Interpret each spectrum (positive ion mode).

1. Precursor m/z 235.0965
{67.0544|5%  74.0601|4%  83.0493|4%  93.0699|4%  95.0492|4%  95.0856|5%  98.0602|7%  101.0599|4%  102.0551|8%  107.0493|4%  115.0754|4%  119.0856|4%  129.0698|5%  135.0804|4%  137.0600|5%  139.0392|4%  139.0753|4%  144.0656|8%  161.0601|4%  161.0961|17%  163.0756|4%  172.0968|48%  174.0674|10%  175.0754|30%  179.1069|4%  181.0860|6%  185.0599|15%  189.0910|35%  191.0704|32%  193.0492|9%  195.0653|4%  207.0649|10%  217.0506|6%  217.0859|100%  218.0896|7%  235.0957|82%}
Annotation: C13H15O4+; most likely C13H14O4 as [M+H]+. No structure assigned. Confidence 0.96. Observed at 41 s.
Assigned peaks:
- 235.0957 C13H15O4+ precursor
- 217.0859 C13H13O3+
- 207.0649 C11H11O4+
- 195.0653 C10H11O4+
- 193.0492 C10H9O4+
- 191.0704 C11H11O3+
- 189.0910 C12H13O2+
- 185.0599 C12H9O2+
- 181.0860 C10H13O3+
- 179.1069 C11H15O2+
- 175.0754 C11H11O2+
- 174.0674 C11H10O2+•
- 163.0756 C10H11O2+
- 161.0961 C11H13O+
- 161.0601 C10H9O2+
- 139.0392 C7H7O3+
- 137.0600 C8H9O2+
- 129.0698 C10H9+
- 95.0856 C7H11+
- 95.0492 C6H7O+
- 67.0544 C5H7+

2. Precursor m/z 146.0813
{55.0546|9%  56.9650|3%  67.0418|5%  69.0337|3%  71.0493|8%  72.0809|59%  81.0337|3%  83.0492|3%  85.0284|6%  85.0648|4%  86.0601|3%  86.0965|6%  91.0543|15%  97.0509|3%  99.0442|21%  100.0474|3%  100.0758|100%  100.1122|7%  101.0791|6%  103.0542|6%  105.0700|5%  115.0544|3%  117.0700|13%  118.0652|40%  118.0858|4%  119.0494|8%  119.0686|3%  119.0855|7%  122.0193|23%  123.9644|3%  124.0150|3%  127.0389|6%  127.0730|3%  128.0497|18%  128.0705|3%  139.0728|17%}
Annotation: C6H12NO3+; most likely C6H11NO3 as [M+H]+. No structure assigned. Likely class: Carboxylic acids and derivatives. Confidence 0.96. Observed at 41 s.
Candidates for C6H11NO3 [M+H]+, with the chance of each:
- 0.48 2-formamido-3-methylbutanoic acid, CC(C)C(NC=O)C(=O)O
- 0.52 none of these
Assigned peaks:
- 118.0858 C5H12NO2+
- 100.0758 C5H10NO+
- 99.0442 C5H7O2+
- 85.0284 C4H5O2+
- 72.0809 C4H10N+
- 71.0493 C4H7O+
- 55.0546 C4H7+

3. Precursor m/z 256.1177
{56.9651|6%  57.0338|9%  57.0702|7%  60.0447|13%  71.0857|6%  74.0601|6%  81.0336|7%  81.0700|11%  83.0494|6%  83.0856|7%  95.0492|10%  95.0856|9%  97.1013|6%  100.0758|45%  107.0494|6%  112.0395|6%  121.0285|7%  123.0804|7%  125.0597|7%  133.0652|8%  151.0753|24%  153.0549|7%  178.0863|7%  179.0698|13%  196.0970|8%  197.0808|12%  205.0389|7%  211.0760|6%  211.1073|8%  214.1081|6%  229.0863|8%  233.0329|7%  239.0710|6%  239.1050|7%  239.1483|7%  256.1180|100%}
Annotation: Composition C12H18NO5+; not identified further. Confidence 0.99. Observed at 44 s.
Candidates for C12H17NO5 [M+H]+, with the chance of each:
- 0.10 Rubrobramide, CC(C)CC12NC(=O)C3(O)C(=O)CC(C)(OC13)O2
- 0.03 CCC(C)C12NC(=O)C3(O)C(=O)CC(C)(OC31)O2
- 0.87 none of these
Assigned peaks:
- 256.1180 C12H18NO5+ precursor
- 214.1081 C10H16NO4+
- 197.0808 C10H13O4+
- 196.0970 C10H14NO3+
- 179.0698 C10H11O3+
- 178.0863 C10H12NO2+
- 153.0549 C8H9O3+
- 151.0753 C9H11O2+
- 133.0652 C9H9O+
- 125.0597 C7H9O2+
- 123.0804 C8H11O+
- 121.0285 C7H5O2+
- 112.0395 C5H6NO2+
- 107.0494 C7H7O+
- 100.0758 C5H10NO+
- 97.1013 C7H13+
- 95.0856 C7H11+
- 95.0492 C6H7O+
- 83.0856 C6H11+
- 83.0494 C5H7O+
- 81.0700 C6H9+
- 81.0336 C5H5O+
- 74.0601 C3H8NO+
- 71.0857 C5H11+
- 60.0447 C2H6NO+
- 57.0702 C4H9+
- 57.0338 C3H5O+

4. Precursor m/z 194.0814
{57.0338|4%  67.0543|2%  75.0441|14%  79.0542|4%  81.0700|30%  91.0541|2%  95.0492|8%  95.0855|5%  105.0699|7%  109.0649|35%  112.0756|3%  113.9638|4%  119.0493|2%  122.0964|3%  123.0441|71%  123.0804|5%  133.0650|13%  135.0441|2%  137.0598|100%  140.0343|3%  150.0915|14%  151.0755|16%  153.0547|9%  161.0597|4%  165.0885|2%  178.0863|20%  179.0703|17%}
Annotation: Composition C10H12NO3+; not identified further. Confidence 0.96. Observed at 45 s.
Assigned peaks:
- 153.0547 C8H9O3+
- 151.0755 C9H11O2+
- 150.0915 C9H12NO+
- 137.0598 C8H9O2+
- 133.0650 C9H9O+
- 123.0804 C8H11O+
- 123.0441 C7H7O2+
- 109.0649 C7H9O+
- 105.0699 C8H9+
- 95.0855 C7H11+
- 95.0492 C6H7O+
- 81.0700 C6H9+
- 75.0441 C3H7O2+
- 57.0338 C3H5O+

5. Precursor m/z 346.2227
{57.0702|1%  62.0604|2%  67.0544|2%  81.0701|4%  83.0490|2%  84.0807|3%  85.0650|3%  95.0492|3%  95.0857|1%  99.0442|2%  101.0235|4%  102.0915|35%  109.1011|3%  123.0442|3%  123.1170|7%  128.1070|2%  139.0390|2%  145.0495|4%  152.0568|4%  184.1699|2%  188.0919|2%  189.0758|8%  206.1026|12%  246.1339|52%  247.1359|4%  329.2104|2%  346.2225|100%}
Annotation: C17H32NO6+; most likely C17H31NO6 as [M+H]+. No structure assigned. Confidence 0.98. Observed at 45 s.
Candidates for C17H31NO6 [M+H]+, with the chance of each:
- 0.16 CC1(C)CC(O)CC(C)(C)N1CCOC(=O)CCC(=O)OCCO (in silico)
- 0.03 COC(=O)CC(OCCN1C(C)(C)CC(O)CC1(C)C)C(=O)OC
- 0.81 none of these
Assigned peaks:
- 346.2225 C17H32NO6+ precursor
- 246.1339 C11H20NO5+
- 206.1026 C8H16NO5+
- 189.0758 C8H13O5+
- 188.0919 C8H14NO4+
- 145.0495 C6H9O4+
- 123.1170 C9H15+
- 123.0442 C7H7O2+
- 109.1011 C8H13+
- 102.0915 C5H12NO+
- 101.0235 C4H5O3+
- 95.0492 C6H7O+
- 85.0650 C5H9O+
- 84.0807 C5H10N+
- 81.0701 C6H9+

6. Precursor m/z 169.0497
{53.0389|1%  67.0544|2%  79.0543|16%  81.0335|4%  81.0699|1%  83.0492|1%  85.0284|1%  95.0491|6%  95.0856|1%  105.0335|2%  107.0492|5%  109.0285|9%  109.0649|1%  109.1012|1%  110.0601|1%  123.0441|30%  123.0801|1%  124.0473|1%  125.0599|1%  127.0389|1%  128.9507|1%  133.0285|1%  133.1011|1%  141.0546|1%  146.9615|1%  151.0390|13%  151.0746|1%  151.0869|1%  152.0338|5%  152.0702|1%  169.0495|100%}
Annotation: Composition C8H9O4+; not identified further. Confidence 1.00. Observed at 50 s.
Assigned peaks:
- 169.0495 C8H9O4+ precursor
- 151.0390 C8H7O3+
- 133.0285 C8H5O2+
- 127.0389 C6H7O3+
- 123.0441 C7H7O2+
- 109.0285 C6H5O2+
- 107.0492 C7H7O+
- 105.0335 C7H5O+
- 95.0491 C6H7O+
- 81.0699 C6H9+
- 81.0335 C5H5O+
- 79.0543 C6H7+
- 67.0544 C5H7+

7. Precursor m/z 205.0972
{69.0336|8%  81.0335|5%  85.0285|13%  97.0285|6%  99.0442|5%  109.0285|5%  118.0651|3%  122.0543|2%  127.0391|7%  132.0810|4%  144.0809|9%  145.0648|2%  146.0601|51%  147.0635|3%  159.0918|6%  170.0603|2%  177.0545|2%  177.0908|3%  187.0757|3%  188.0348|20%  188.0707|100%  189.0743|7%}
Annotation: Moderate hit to Tryptophan, NC(Cc1c[nH]c2ccccc12)C(=O)O; C11H12N2O2 as [M+H]+. The formula is firmer than the structure. Alternative with the same formula: O=C(O)CNCc1c[nH]c2ccccc12. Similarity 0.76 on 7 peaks. Observed at 50 s.
Assigned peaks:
- 188.0707 C11H10NO2+
- 170.0603 C11H8NO+
- 159.0918 C10H11N2+
- 146.0601 C9H8NO+
- 144.0809 C10H10N+
- 132.0810 C9H10N+
- 118.0651 C8H8N+

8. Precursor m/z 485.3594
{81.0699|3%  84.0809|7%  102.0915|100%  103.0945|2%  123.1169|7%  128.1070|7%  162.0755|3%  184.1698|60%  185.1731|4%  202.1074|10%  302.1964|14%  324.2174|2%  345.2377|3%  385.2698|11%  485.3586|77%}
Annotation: C26H49N2O6+; most likely C26H48N2O6 as [M+H]+. No structure assigned. Confidence 0.98. Observed at 52 s.
Candidates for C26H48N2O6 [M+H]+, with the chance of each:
- 0.49 CC1(C)CC(OC(=O)CCC(=O)OC2CC(C)(C)N(CCO)C(C)(C)C2)CC(C)(C)N1CCO
- 0.05 CCON1C(C)(C)CC(OC(=O)CCC(=O)OC2CC(C)(C)N(OCC)C(C)(C)C2)CC1(C)C
- 0.46 none of these
Assigned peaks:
- 485.3586 C26H49N2O6+ precursor
- 385.2698 C20H37N2O5+
- 302.1964 C15H28NO5+
- 202.1074 C9H16NO4+
- 184.1698 C11H22NO+
- 128.1070 C7H14NO+
- 123.1169 C9H15+
- 102.0915 C5H12NO+
- 84.0809 C5H10N+

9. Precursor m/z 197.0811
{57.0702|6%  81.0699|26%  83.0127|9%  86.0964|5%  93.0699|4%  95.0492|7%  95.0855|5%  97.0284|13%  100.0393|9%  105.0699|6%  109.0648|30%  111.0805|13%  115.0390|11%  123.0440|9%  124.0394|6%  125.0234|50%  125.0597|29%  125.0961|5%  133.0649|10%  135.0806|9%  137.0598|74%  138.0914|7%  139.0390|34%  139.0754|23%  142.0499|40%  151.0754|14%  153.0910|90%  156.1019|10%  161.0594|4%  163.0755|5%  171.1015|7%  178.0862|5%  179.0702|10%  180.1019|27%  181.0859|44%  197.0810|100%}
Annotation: Composition C10H13O4+; not identified further. Confidence 0.99. Observed at 57 s.
Assigned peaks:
- 197.0810 C10H13O4+ precursor
- 179.0702 C10H11O3+
- 161.0594 C10H9O2+
- 153.0910 C9H13O2+
- 151.0754 C9H11O2+
- 139.0754 C8H11O2+
- 139.0390 C7H7O3+
- 137.0598 C8H9O2+
- 135.0806 C9H11O+
- 133.0649 C9H9O+
- 125.0961 C8H13O+
- 125.0597 C7H9O2+
- 125.0234 C6H5O3+
- 123.0440 C7H7O2+
- 115.0390 C5H7O3+
- 111.0805 C7H11O+
- 109.0648 C7H9O+
- 105.0699 C8H9+
- 97.0284 C5H5O2+
- 95.0855 C7H11+
- 95.0492 C6H7O+
- 93.0699 C7H9+
- 83.0127 C4H3O2+
- 81.0699 C6H9+
- 57.0702 C4H9+

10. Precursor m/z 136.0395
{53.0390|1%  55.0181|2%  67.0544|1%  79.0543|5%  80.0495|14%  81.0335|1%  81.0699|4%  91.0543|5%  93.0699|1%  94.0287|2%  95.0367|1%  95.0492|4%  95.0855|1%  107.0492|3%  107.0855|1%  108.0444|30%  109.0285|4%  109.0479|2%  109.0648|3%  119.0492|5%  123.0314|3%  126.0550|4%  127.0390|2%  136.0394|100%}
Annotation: Composition C7H6NO2+; not identified further. May be an in-source fragment. Confidence 0.99. Observed at 62 s.
Assigned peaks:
- 136.0394 C7H6NO2+ precursor
- 123.0314 C6H5NO2+•
- 109.0285 C6H5O2+
- 108.0444 C6H6NO+
- 94.0287 C5H4NO+
- 80.0495 C5H6N+
- 55.0181 C3H3O+
- 53.0390 C4H5+

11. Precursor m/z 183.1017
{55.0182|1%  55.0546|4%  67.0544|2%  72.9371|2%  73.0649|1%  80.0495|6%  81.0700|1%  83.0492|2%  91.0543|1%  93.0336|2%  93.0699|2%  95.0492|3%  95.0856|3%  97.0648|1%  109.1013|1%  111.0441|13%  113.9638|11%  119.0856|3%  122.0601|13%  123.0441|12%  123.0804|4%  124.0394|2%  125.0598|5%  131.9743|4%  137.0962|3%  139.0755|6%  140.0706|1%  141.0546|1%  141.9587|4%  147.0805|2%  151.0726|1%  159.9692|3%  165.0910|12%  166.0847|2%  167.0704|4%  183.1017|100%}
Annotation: Composition C10H15O3+; not identified further. May be an in-source fragment. Confidence 1.00. Observed at 64 s.
Assigned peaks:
- 183.1017 C10H15O3+ precursor
- 167.0704 C9H11O3+
- 165.0910 C10H13O2+
- 147.0805 C10H11O+
- 141.0546 C7H9O3+
- 139.0755 C8H11O2+
- 137.0962 C9H13O+
- 125.0598 C7H9O2+
- 123.0804 C8H11O+
- 123.0441 C7H7O2+
- 119.0856 C9H11+
- 111.0441 C6H7O2+
- 109.1013 C8H13+
- 97.0648 C6H9O+
- 95.0856 C7H11+
- 95.0492 C6H7O+
- 93.0699 C7H9+
- 93.0336 C6H5O+
- 91.0543 C7H7+
- 83.0492 C5H7O+
- 81.0700 C6H9+
- 73.0649 C4H9O+
- 67.0544 C5H7+
- 55.0546 C4H7+
- 55.0182 C3H3O+

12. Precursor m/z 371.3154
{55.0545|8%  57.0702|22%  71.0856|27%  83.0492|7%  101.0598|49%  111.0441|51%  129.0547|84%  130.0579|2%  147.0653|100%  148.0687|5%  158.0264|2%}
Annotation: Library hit: Di(2-ethylhexyl) adipate; C22H42O4; [M+H]+; CCCCC(CC)COC(=O)CCCCC(=O)OCC(CC)CCCC. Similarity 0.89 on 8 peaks. Observed at 65 s.
Assigned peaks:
- 147.0653 C6H11O4+
- 129.0547 C6H9O3+
- 111.0441 C6H7O2+
- 101.0598 C5H9O2+
- 83.0492 C5H7O+
- 71.0856 C5H11+
- 57.0702 C4H9+ (*CCCC)
- 55.0545 C4H7+

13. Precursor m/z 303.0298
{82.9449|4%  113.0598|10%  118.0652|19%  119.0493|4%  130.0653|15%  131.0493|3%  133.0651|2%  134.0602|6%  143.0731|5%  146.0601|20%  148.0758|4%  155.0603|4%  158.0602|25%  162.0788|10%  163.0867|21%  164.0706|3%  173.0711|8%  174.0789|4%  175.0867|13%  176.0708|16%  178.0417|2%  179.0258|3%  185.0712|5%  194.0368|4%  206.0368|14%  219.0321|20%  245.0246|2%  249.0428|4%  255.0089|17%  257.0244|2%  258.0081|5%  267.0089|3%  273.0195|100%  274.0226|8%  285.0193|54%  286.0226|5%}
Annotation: C12H13Cl2N2O3+; most likely C12H12Cl2N2O3 as [M+H]+. No structure assigned. Confidence 0.92. Observed at 68 s.
Assigned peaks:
- 285.0193 C12H11Cl2N2O2+
- 273.0195 C11H11Cl2N2O2+
- 258.0081 C11H10Cl2NO2+
- 255.0089 C11H9Cl2N2O+
- 219.0321 C11H8ClN2O+
- 206.0368 C11H9ClNO+
- 185.0712 C11H9N2O+
- 176.0708 C10H10NO2+
- 175.0867 C10H11N2O+
- 173.0711 C10H9N2O+
- 163.0867 C9H11N2O+
- 162.0788 C9H10N2O+•
- 158.0602 C10H8NO+
- 148.0758 C9H10NO+
- 146.0601 C9H8NO+
- 134.0602 C8H8NO+
- 130.0653 C9H8N+
- 119.0493 C8H7O+
- 118.0652 C8H8N+
- 113.0598 C6H9O2+

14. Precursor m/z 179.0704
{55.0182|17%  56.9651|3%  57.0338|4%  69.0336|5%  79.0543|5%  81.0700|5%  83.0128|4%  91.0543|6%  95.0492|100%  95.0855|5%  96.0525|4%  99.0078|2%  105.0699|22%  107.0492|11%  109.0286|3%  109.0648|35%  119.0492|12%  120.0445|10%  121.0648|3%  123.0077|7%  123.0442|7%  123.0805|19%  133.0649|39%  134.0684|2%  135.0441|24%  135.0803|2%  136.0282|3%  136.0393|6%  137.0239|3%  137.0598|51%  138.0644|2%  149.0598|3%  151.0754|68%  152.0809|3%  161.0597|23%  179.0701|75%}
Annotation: Composition C10H11O3+; not identified further. Confidence 1.00. Observed at 68 s.
Assigned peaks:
- 179.0701 C10H11O3+ precursor
- 161.0597 C10H9O2+
- 151.0754 C9H11O2+
- 137.0598 C8H9O2+
- 135.0441 C8H7O2+
- 133.0649 C9H9O+
- 123.0805 C8H11O+
- 123.0442 C7H7O2+
- 119.0492 C8H7O+
- 109.0648 C7H9O+
- 107.0492 C7H7O+
- 105.0699 C8H9+
- 95.0855 C7H11+
- 95.0492 C6H7O+
- 91.0543 C7H7+
- 81.0700 C6H9+
- 79.0543 C6H7+
- 69.0336 C4H5O+
- 57.0338 C3H5O+
- 55.0182 C3H3O+

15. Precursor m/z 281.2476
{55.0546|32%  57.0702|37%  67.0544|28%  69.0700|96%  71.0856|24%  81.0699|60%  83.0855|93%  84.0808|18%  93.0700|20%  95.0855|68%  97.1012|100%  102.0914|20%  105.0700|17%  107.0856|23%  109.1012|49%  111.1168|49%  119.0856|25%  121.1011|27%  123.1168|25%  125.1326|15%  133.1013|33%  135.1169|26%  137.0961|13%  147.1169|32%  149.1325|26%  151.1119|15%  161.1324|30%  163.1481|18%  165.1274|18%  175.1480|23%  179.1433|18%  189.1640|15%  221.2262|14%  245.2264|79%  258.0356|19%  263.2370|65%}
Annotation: FA 18:2, C18H32O2, [M+H]+ (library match). The chain is known only by its carbons and double bonds. Observed at 68 s.
Assigned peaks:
- 263.2370 C18H31O+
- 245.2264 C18H29+
- 221.2262 C16H29+
- 179.1433 C12H19O+
- 165.1274 C11H17O+
- 163.1481 C12H19+
- 151.1119 C10H15O+
- 149.1325 C11H17+
- 147.1169 C11H15+
- 137.0961 C9H13O+
- 135.1169 C10H15+
- 133.1013 C10H13+
- 125.1326 C9H17+
- 123.1168 C9H15+
- 119.0856 C9H11+
- 111.1168 C8H15+
- 109.1012 C8H13+
- 107.0856 C8H11+
- 105.0700 C8H9+
- 97.1012 C7H13+
- 95.0855 C7H11+
- 93.0700 C7H9+
- 83.0855 C6H11+
- 81.0699 C6H9+
- 71.0856 C5H11+
- 69.0700 C5H9+
- 67.0544 C5H7+
- 57.0702 C4H9+

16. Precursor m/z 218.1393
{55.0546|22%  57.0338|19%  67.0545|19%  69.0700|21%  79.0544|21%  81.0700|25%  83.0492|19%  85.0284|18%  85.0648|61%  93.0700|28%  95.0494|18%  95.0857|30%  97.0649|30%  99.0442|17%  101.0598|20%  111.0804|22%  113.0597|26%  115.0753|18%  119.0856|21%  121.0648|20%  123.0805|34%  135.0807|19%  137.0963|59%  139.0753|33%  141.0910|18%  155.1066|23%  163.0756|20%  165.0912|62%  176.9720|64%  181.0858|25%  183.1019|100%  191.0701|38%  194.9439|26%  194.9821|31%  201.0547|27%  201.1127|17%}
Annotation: C10H20NO4+; most likely C10H16O4 as [M+NH4]+. No structure assigned. Confidence 0.99. Observed at 70 s.
Assigned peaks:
- 201.1127 C10H17O4+
- 183.1019 C10H15O3+
- 165.0912 C10H13O2+
- 155.1066 C9H15O2+
- 141.0910 C8H13O2+
- 139.0753 C8H11O2+
- 137.0963 C9H13O+
- 135.0807 C9H11O+
- 123.0805 C8H11O+
- 121.0648 C8H9O+
- 119.0856 C9H11+
- 115.0753 C6H11O2+
- 113.0597 C6H9O2+
- 111.0804 C7H11O+
- 101.0598 C5H9O2+
- 99.0442 C5H7O2+
- 97.0649 C6H9O+
- 95.0857 C7H11+
- 95.0494 C6H7O+
- 93.0700 C7H9+
- 85.0648 C5H9O+
- 85.0284 C4H5O2+
- 83.0492 C5H7O+
- 81.0700 C6H9+
- 79.0544 C6H7+
- 69.0700 C5H9+
- 67.0545 C5H7+
- 57.0338 C3H5O+
- 55.0546 C4H7+

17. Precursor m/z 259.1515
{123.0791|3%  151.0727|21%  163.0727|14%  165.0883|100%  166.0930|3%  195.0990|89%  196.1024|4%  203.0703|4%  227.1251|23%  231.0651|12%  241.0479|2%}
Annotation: C9H19N6O3+; most likely C9H18N6O3 as [M+H]+. No structure assigned. Likely class: Triazines. Confidence 0.97. Observed at 73 s.
Candidates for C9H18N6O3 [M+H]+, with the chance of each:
- 0.45 COCNc1nc(NCOC)nc(NCOC)n1
- 0.24 COCNc1nc(N)nc(N(COC)COC)n1
- 0.31 none of these
Assigned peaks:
- 227.1251 C8H15N6O2+
- 195.0990 C7H11N6O+
- 165.0883 C6H9N6+
- 163.0727 C6H7N6+

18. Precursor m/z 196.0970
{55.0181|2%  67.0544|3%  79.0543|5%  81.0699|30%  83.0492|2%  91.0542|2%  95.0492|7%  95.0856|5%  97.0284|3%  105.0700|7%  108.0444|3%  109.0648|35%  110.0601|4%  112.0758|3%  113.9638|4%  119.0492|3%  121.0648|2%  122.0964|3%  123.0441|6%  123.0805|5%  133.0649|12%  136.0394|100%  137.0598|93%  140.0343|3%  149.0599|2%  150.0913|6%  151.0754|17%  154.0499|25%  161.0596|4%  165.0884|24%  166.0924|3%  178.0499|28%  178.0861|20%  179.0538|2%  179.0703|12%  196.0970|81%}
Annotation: Composition C10H14NO3+; not identified further. Confidence 0.99. Observed at 77 s.
Assigned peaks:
- 196.0970 C10H14NO3+ precursor
- 179.0703 C10H11O3+
- 178.0861 C10H12NO2+
- 154.0499 C7H8NO3+
- 151.0754 C9H11O2+
- 150.0913 C9H12NO+
- 137.0598 C8H9O2+
- 136.0394 C7H6NO2+
- 133.0649 C9H9O+
- 123.0805 C8H11O+
- 123.0441 C7H7O2+
- 110.0601 C6H8NO+
- 109.0648 C7H9O+
- 105.0700 C8H9+
- 95.0856 C7H11+
- 95.0492 C6H7O+
- 81.0699 C6H9+
- 79.0543 C6H7+

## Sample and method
Source: Alternaria
MS platform: Q Exactive
Preparation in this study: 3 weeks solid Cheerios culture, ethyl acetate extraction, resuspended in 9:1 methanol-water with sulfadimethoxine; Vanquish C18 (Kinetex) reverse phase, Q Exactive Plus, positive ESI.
Extract: ethyl acetate
Material: fungal culture extract
Method: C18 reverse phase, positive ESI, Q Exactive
Time: 3 weeks
Dataset: Chemical and Genetic Fungal Diversity
